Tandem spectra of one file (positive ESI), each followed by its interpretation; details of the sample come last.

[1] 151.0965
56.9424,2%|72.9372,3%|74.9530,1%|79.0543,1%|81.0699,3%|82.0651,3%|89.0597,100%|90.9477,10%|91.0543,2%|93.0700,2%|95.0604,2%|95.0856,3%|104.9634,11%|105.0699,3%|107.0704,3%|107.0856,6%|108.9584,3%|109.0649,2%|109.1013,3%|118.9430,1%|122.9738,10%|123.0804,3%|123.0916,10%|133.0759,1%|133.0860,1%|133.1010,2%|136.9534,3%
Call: Likely formula C6H14O4 ([M+H]+, ion C6H15O4+). Likely class: Organooxygen compounds. It comes off at 108 s.
Structure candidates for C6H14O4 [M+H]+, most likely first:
  0.63 Triethylene glycol, OCCOCCOCCO
  0.37 something else
Annotated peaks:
  89.0597 C4H9O2+ loss of C2H6O2

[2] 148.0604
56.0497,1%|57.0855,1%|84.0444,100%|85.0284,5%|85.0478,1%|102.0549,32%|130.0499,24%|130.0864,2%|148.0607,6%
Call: Level 2: glutamic acid | C5H9NO4 | [M+H]+ | NC(CCC(=O)O)C(=O)O. It comes off at 108 s.
Annotated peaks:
  56.0497 C3H6N+ loss of C2H4O4
  84.0444 C4H6NO+ loss of CH2O2 + H2O
  85.0284 C4H5O2+ loss of CH5NO2
  102.0549 C4H8NO2+ loss of CH2O2
  130.0499 C5H8NO3+ loss of H2O
  148.0607 C5H10NO4+ precursor

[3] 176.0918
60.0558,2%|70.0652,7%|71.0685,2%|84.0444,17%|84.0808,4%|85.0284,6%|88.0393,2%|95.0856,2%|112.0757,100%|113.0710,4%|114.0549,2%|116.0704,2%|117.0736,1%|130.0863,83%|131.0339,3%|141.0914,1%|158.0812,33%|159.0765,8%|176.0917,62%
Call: [M+H]+ of C7H13NO4; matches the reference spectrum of C(C)NC(CCC(=O)O)C(=O)O. No standard was run, so an isomer is possible. It comes off at 109 s.
Annotated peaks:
  84.0444 C4H6NO+ loss of C3H8O3
  84.0808 C5H10N+ loss of C2H4O4
  85.0284 C4H5O2+ loss of C3H9NO2
  112.0757 C6H10NO+ loss of CH2O2 + H2O
  130.0863 C6H12NO2+ loss of CH2O2
  131.0339 C5H7O4+ loss of C2H7N
  158.0812 C7H12NO3+ loss of H2O
  176.0917 C7H14NO4+ precursor

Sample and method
Instrument: Q Exactive HF
Preparation in this study: Reverse phase Acquity HSS T3 column (2.1 x 150 mm, 1.8 um); A water with 0.1% formic acid, B methanol; Q Exactive HF, data dependent MS/MS, positive mode.
Method: reverse phase, positive mode, data dependent acquisition, Q Exactive HF
Run type: pooled QC
Data set: Komagataella phaffii metabolites RP MeOH
